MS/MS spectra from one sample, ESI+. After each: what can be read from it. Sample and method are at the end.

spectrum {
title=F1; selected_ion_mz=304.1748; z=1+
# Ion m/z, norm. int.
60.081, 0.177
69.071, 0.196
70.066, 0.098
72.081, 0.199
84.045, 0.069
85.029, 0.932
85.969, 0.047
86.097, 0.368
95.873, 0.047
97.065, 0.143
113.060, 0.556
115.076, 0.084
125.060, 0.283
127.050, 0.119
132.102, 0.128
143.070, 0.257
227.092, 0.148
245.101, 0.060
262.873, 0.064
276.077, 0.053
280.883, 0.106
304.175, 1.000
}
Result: Level 3: CAR 7:1;O2 | C14H25NO6 | [M+H]+. Eluted at 0.8 min.
Peaks: 60.081 C3H10N+; 69.071 C5H9+; 70.066 C4H8N+; 72.081 C4H10N+; 84.045 C4H6NO+; 85.029 C4H5O2+; 86.097 C5H12N+; 97.065 C6H9O+; 113.060 C6H9O2+; 115.076 C6H11O2+; 125.060 C7H9O2+; 132.102 C6H14NO2+; 143.070 C7H11O3+; 227.092 C11H15O5+; 245.101 C11H17O6+; 304.175 C14H26NO6+ precursor

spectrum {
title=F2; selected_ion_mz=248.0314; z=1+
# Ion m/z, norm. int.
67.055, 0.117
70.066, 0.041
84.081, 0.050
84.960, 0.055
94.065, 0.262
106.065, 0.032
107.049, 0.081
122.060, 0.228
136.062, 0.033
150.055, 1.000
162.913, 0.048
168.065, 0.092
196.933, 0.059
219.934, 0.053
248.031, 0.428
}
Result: Putatively Pyridoxal 5'-phosphate (C8H10NO6P, [M+H]+): Cc1ncc(COP(=O)(O)O)c(C=O)c1O. (Organoheterocyclic compounds / Pyridines and derivatives). Eluted at 1.1 min.
Peaks: 67.055 C5H7+; 94.065 C6H8N+; 106.065 C7H8N+; 122.060 C7H8NO+; 150.055 C8H8NO2+ from *Cc1cnc(C)c(O)c1C=O; 168.065 C8H10NO3+ from *OCc1cnc(C)c(O)c1C=O; 248.031 C8H11NO6P+ precursor

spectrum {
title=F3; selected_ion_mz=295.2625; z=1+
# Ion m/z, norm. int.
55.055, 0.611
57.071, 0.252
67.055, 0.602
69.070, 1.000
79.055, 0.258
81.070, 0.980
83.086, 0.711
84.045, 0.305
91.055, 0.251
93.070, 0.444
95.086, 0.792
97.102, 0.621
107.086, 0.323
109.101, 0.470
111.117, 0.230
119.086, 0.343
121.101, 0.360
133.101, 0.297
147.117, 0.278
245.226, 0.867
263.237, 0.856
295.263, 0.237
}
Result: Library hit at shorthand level: FA 18:1;O methyl ester | C19H36O3 | [M+H-H2O]+. Eluted at 1.3 min.
Peaks: 55.055 C4H7+; 57.071 C4H9+; 67.055 C5H7+; 69.070 C5H9+; 79.055 C6H7+; 81.070 C6H9+; 83.086 C6H11+; 91.055 C7H7+; 93.070 C7H9+; 95.086 C7H11+; 97.102 C7H13+; 107.086 C8H11+; 109.101 C8H13+; 111.117 C8H15+; 119.086 C9H11+; 121.101 C9H13+; 133.101 C10H13+; 147.117 C11H15+; 245.226 C18H29+; 263.237 C18H31O+; 295.263 C19H35O2+ precursor

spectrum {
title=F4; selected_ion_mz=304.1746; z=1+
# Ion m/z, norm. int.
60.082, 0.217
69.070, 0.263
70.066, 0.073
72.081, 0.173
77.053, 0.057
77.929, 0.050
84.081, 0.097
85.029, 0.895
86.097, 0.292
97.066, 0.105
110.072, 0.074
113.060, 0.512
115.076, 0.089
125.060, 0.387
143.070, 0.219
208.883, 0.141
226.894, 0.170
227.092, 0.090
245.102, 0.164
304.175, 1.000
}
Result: CAR 7:1;O2, C14H25NO6, [M+H]+; acylcarnitine by its class-specific fragments. Eluted at 1.5 min.
Peaks: 60.082 C3H10N+; 69.070 C5H9+; 70.066 C4H8N+; 72.081 C4H10N+; 84.081 C5H10N+; 85.029 C4H5O2+; 86.097 C5H12N+; 97.066 C6H9O+; 113.060 C6H9O2+; 115.076 C6H11O2+; 125.060 C7H9O2+; 143.070 C7H11O3+; 227.092 C11H15O5+; 245.102 C11H17O6+; 304.175 C14H26NO6+ precursor

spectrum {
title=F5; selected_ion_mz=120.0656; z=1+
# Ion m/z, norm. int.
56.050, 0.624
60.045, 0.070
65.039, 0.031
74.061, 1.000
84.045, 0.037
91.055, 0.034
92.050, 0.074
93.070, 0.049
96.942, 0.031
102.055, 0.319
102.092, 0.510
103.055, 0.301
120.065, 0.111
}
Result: Likely formula C4H9NO3 ([M+H]+, ion C4H10NO3+). Likely class: Carboxylic acids and derivatives. (p = 0.95). Eluted at 1.6 min.
Peaks: 56.050 C3H6N+; 60.045 C2H6NO+; 74.061 C3H8NO+; 102.055 C4H8NO2+; 120.065 C4H10NO3+ precursor

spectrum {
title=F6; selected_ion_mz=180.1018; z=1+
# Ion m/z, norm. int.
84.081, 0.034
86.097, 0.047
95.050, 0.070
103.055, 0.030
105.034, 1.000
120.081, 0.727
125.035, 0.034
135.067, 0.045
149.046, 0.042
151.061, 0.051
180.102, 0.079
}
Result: Likely formula C10H13NO2 ([M+H]+, ion C10H14NO2+). (p = 0.96). Eluted at 1.9 min.
Peaks: 95.050 C6H7O+; 105.034 C7H5O+; 120.081 C8H10N+; 180.102 C10H14NO2+ precursor
Possible structures for C10H13NO2 [M+H]+ (probability): Methyl l-phenylalaninate, COC(=O)C(N)Cc1ccccc1 0.27; something else 0.73

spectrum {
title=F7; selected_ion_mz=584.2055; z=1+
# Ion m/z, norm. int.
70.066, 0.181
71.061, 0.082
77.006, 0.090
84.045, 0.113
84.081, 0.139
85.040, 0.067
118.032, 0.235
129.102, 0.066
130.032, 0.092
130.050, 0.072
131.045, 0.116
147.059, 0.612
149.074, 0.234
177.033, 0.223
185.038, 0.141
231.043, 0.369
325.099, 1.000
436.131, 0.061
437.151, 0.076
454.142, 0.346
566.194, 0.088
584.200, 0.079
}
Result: Likely formula C21H37N5O10S2 ([M+H]+, ion C21H38N5O10S2+). (p = 0.95). Eluted at 2.0 min.
Peaks: 70.066 C4H8N+; 71.061 C3H7N2+; 77.006 C2H5OS+; 84.045 C4H6NO+; 84.081 C5H10N+; 85.040 C3H5N2O+; 118.032 C4H8NOS+; 129.102 C6H13N2O+; 130.032 C5H8NOS+; 130.050 C5H8NO3+; 131.045 C4H7N2O3+; 147.059 C5H11N2OS+; 149.074 C5H13N2OS+; 177.033 C5H9N2O3S+; 566.194 C21H36N5O9S2+
Possible structures for C21H37N5O10S2 [M+H]+ (probability): CC(C)(CO)C(O)C(=O)NCCC(=O)NCCSSCC(NC(=O)CCC(N)C(=O)O)C(=O)NCC(=O)O (in silico) 0.23; something else 0.77

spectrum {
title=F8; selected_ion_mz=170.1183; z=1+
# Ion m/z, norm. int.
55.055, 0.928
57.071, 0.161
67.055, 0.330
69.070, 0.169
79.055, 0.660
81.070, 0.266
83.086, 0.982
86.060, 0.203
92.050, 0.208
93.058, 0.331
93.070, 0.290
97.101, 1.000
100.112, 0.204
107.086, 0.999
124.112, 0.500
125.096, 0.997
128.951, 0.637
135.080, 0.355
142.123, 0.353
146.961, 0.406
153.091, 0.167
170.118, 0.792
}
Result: Composition C9H16NO2+; not identified further. (p = 1.00). Eluted at 2.3 min.
Peaks: 55.055 C4H7+; 57.071 C4H9+; 67.055 C5H7+; 69.070 C5H9+; 79.055 C6H7+; 81.070 C6H9+; 83.086 C6H11+; 86.060 C4H8NO+; 92.050 C6H6N+; 93.058 C6H7N+•; 93.070 C7H9+; 97.101 C7H13+; 100.112 C6H14N+; 107.086 C8H11+; 124.112 C8H14N+; 125.096 C8H13O+; 135.080 C9H11O+; 142.123 C8H16NO+; 153.091 C9H13O2+; 170.118 C9H16NO2+ precursor

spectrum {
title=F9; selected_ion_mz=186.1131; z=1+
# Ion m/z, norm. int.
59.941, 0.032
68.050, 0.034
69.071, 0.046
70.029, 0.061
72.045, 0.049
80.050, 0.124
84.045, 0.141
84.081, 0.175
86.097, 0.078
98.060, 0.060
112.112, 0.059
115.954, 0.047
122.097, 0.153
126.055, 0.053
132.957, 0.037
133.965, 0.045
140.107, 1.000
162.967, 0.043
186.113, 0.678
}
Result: Composition C9H16NO3+; not identified further. Likely class: Carboxylic acids and derivatives. (p = 1.00). Eluted at 2.3 min.
Peaks: 69.071 C5H9+; 70.029 C3H4NO+; 72.045 C3H6NO+; 80.050 C5H6N+; 84.045 C4H6NO+; 84.081 C5H10N+; 86.097 C5H12N+; 98.060 C5H8NO+; 112.112 C7H14N+; 122.097 C8H12N+; 126.055 C6H8NO2+; 140.107 C8H14NO+; 186.113 C9H16NO3+ precursor

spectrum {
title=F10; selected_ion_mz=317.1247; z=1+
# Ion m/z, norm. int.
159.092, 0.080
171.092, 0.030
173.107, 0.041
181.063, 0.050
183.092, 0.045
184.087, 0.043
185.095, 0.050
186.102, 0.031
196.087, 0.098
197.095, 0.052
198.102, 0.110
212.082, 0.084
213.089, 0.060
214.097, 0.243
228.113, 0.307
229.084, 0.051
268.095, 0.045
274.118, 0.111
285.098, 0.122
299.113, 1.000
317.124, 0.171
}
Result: Likely formula C15H16N4O4 ([M+H]+, ion C15H17N4O4+). Likely class: Pteridines and derivatives. (p = 0.95). Eluted at 2.3 min.
Peaks: 159.092 C10H11N2+; 173.107 C11H13N2+; 183.092 C12H11N2+; 184.087 C11H10N3+; 196.087 C12H10N3+; 198.102 C12H12N3+; 212.082 C12H10N3O+; 214.097 C12H12N3O+; 228.113 C13H14N3O+; 274.118 C14H16N3O3+; 285.098 C14H13N4O3+; 299.113 C15H15N4O3+; 317.124 C15H17N4O4+ precursor

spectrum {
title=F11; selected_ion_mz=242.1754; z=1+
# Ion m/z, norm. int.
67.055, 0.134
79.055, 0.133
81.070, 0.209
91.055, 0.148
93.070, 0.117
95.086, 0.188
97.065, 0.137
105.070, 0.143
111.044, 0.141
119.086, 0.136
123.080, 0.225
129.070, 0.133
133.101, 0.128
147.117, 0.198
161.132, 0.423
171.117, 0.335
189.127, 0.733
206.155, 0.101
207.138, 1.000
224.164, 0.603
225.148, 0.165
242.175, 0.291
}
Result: Composition C13H24NO3+; not identified further. (p = 0.99). Eluted at 2.4 min.
Peaks: 67.055 C5H7+; 79.055 C6H7+; 81.070 C6H9+; 91.055 C7H7+; 93.070 C7H9+; 95.086 C7H11+; 97.065 C6H9O+; 105.070 C8H9+; 111.044 C6H7O2+; 119.086 C9H11+; 123.080 C8H11O+; 129.070 C10H9+; 133.101 C10H13+; 147.117 C11H15+; 161.132 C12H17+; 171.117 C13H15+; 189.127 C13H17O+; 206.155 C13H20NO+; 207.138 C13H19O2+; 224.164 C13H22NO2+; 225.148 C13H21O3+; 242.175 C13H24NO3+ precursor

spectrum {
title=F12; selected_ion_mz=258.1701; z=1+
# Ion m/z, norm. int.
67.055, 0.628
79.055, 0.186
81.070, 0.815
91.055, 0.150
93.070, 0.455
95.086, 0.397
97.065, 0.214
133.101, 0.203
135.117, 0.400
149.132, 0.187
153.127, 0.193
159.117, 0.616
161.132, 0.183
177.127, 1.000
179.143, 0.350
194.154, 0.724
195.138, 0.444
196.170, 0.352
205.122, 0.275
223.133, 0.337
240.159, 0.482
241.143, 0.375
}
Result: Composition C13H24NO4+; not identified further. (p = 0.97). Eluted at 2.4 min.
Peaks: 67.055 C5H7+; 79.055 C6H7+; 81.070 C6H9+; 91.055 C7H7+; 93.070 C7H9+; 95.086 C7H11+; 97.065 C6H9O+; 133.101 C10H13+; 135.117 C10H15+; 149.132 C11H17+; 153.127 C10H17O+; 159.117 C12H15+; 161.132 C12H17+; 177.127 C12H17O+; 179.143 C12H19O+; 194.154 C12H20NO+; 195.138 C12H19O2+; 196.170 C12H22NO+; 205.122 C13H17O2+; 223.133 C13H19O3+; 240.159 C13H22NO3+; 241.143 C13H21O4+

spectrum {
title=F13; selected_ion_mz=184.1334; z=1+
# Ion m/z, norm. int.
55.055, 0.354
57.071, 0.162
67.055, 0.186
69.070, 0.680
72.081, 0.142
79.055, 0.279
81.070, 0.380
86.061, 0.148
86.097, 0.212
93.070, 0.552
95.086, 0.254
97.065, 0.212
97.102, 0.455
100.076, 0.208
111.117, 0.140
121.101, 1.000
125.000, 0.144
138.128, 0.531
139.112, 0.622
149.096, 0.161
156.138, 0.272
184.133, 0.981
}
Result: Composition C10H18NO2+; not identified further. (p = 1.00). Eluted at 2.4 min.
Peaks: 55.055 C4H7+; 57.071 C4H9+; 67.055 C5H7+; 69.070 C5H9+; 72.081 C4H10N+; 79.055 C6H7+; 81.070 C6H9+; 86.061 C4H8NO+; 86.097 C5H12N+; 93.070 C7H9+; 95.086 C7H11+; 97.065 C6H9O+; 97.102 C7H13+; 100.076 C5H10NO+; 111.117 C8H15+; 121.101 C9H13+; 138.128 C9H16N+; 139.112 C9H15O+; 149.096 C10H13O+; 156.138 C9H18NO+; 184.133 C10H18NO2+ precursor

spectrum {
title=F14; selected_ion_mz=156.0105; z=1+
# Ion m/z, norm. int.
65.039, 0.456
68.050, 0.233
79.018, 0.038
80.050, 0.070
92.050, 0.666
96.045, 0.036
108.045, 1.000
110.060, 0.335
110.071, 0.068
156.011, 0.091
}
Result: Composition C6H6NO2S+; not identified further. Likely class: Benzene and substituted derivatives. (p = 1.00). Eluted at 2.4 min.
Peaks: 65.039 C5H5+; 68.050 C4H6N+; 80.050 C5H6N+; 92.050 C6H6N+; 108.045 C6H6NO+; 156.011 C6H6NO2S+ precursor

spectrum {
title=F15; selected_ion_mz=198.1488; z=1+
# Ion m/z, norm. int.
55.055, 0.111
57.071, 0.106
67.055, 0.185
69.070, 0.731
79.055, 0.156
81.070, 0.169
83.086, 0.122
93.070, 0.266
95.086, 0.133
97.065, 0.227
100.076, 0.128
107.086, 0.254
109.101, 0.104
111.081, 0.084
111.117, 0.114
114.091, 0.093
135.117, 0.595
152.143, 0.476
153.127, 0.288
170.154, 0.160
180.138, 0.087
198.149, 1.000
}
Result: Composition C11H20NO2+; not identified further. (p = 1.00). Eluted at 2.5 min.
Peaks: 55.055 C4H7+; 57.071 C4H9+; 67.055 C5H7+; 69.070 C5H9+; 79.055 C6H7+; 81.070 C6H9+; 83.086 C6H11+; 93.070 C7H9+; 95.086 C7H11+; 97.065 C6H9O+; 100.076 C5H10NO+; 107.086 C8H11+; 109.101 C8H13+; 111.081 C7H11O+; 111.117 C8H15+; 114.091 C6H12NO+; 135.117 C10H15+; 152.143 C10H18N+; 153.127 C10H17O+; 170.154 C10H20NO+; 180.138 C11H18NO+; 198.149 C11H20NO2+ precursor

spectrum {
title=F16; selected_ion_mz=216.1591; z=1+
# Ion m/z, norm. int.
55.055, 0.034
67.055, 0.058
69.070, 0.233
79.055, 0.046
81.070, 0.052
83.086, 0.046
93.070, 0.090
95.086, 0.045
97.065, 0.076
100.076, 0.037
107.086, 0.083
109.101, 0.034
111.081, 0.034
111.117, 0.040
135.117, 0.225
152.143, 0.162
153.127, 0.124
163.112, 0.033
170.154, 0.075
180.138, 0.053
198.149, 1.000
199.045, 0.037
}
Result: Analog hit: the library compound | CCCC(C)CC(CN)CC(=O)O | [M+H]+ | delta +27.9949 | +CO. 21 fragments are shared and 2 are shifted. Ion C11H22NO3+, neutral C11H21NO3. Treat the relationship as a lead only. Eluted at 2.5 min.
Peaks: 55.055 C4H7+; 67.055 C5H7+; 69.070 C5H9+; 79.055 C6H7+; 81.070 C6H9+; 83.086 C6H11+; 93.070 C7H9+; 95.086 C7H11+; 97.065 C6H9O+; 100.076 C5H10NO+; 107.086 C8H11+; 109.101 C8H13+; 111.081 C7H11O+; 111.117 C8H15+; 135.117 C10H15+; 152.143 C10H18N+; 153.127 C10H17O+; 163.112 C11H15O+; 170.154 C10H20NO+; 180.138 C11H18NO+; 198.149 C11H20NO2+

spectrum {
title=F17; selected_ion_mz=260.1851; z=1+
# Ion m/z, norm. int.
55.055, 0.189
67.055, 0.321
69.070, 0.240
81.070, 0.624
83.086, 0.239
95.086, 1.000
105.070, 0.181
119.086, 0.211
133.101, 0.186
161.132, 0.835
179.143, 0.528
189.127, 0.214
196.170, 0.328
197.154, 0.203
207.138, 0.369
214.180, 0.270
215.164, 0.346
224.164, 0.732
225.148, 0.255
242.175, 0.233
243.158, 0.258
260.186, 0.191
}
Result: Composition C13H26NO4+; not identified further. (p = 0.99). Eluted at 2.5 min.
Peaks: 55.055 C4H7+; 67.055 C5H7+; 69.070 C5H9+; 81.070 C6H9+; 83.086 C6H11+; 95.086 C7H11+; 105.070 C8H9+; 119.086 C9H11+; 133.101 C10H13+; 161.132 C12H17+; 179.143 C12H19O+; 189.127 C13H17O+; 196.170 C12H22NO+; 197.154 C12H21O2+; 207.138 C13H19O2+; 214.180 C12H24NO2+; 215.164 C12H23O3+; 224.164 C13H22NO2+; 225.148 C13H21O3+; 242.175 C13H24NO3+; 243.158 C13H23O4+; 260.186 C13H26NO4+ precursor

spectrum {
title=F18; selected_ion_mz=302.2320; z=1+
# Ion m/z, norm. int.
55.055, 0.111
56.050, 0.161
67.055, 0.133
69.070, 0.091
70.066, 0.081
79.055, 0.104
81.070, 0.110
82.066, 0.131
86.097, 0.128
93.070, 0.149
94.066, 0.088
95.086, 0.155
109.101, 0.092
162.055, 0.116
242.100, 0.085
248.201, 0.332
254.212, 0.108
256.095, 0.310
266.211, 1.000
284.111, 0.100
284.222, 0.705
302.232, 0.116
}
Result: Composition C16H32NO4+; not identified further. (p = 1.00). Eluted at 2.5 min.
Peaks: 55.055 C4H7+; 56.050 C3H6N+; 67.055 C5H7+; 69.070 C5H9+; 70.066 C4H8N+; 79.055 C6H7+; 81.070 C6H9+; 82.066 C5H8N+; 86.097 C5H12N+; 93.070 C7H9+; 94.066 C6H8N+; 95.086 C7H11+; 109.101 C8H13+; 248.201 C16H26NO+; 254.212 C15H28NO2+; 266.211 C16H28NO2+; 284.222 C16H30NO3+; 302.232 C16H32NO4+ precursor
Possible structures for C16H31NO4 [M+H]+ (probability): O=C(O)CCCCCCCCCC1CCC(O)C(CO)N1 (in silico) 0.11; something else 0.89

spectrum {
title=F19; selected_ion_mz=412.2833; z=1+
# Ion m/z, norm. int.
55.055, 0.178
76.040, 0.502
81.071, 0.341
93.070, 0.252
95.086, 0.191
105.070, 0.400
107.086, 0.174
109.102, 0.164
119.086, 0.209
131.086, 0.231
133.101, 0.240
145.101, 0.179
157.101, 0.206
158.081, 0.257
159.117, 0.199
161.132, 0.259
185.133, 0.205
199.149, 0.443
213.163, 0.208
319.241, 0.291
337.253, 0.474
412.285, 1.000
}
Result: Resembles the [M+H-2H2O]+ spectrum of Glycoursodeoxycholic acid (CC(CCC(O)=NCC(=O)O)C1CCC2C3C(O)CC4CC(O)CCC4(C)C3CCC12C, m/z 414.3003); the precursor differs by -H2. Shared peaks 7, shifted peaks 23. Ion formula C26H38NO3+. The link is tentative. Eluted at 2.5 min.
Peaks: 76.040 C2H6NO2+; 81.071 C6H9+; 93.070 C7H9+; 95.086 C7H11+; 105.070 C8H9+; 107.086 C8H11+; 109.102 C8H13+; 119.086 C9H11+; 131.086 C10H11+; 133.101 C10H13+; 145.101 C11H13+; 157.101 C12H13+; 158.081 C7H12NO3+; 159.117 C12H15+; 161.132 C12H17+; 185.133 C14H17+; 199.149 C15H19+; 213.163 C16H21+; 337.253 C24H33O+; 412.285 C26H38NO3+ precursor

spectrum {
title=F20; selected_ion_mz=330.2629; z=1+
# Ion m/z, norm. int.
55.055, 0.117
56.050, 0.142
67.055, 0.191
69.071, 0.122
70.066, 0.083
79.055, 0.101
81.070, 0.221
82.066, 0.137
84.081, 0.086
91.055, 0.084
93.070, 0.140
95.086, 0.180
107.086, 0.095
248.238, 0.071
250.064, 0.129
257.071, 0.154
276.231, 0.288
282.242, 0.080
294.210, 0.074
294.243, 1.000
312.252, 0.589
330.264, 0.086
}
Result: Likely formula C18H35NO4 ([M+H]+, ion C18H36NO4+). (p = 0.82). Eluted at 2.6 min.
Peaks: 55.055 C4H7+; 56.050 C3H6N+; 67.055 C5H7+; 69.071 C5H9+; 70.066 C4H8N+; 79.055 C6H7+; 81.070 C6H9+; 82.066 C5H8N+; 84.081 C5H10N+; 91.055 C7H7+; 93.070 C7H9+; 95.086 C7H11+; 107.086 C8H11+; 248.238 C17H30N+; 276.231 C18H30NO+; 282.242 C17H32NO2+; 294.243 C18H32NO2+; 312.252 C18H34NO3+; 330.264 C18H36NO4+ precursor

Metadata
Organism or sample type: Golden Syrian hamster
Instrument: Q Exactive Plus
Preparation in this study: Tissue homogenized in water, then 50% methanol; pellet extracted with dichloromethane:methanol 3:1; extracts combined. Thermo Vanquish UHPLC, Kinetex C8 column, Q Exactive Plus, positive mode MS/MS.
Treatment: antibiotics
Method: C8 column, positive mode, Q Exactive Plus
Health: infected with Leishmania donovani
Material: liver
Dataset: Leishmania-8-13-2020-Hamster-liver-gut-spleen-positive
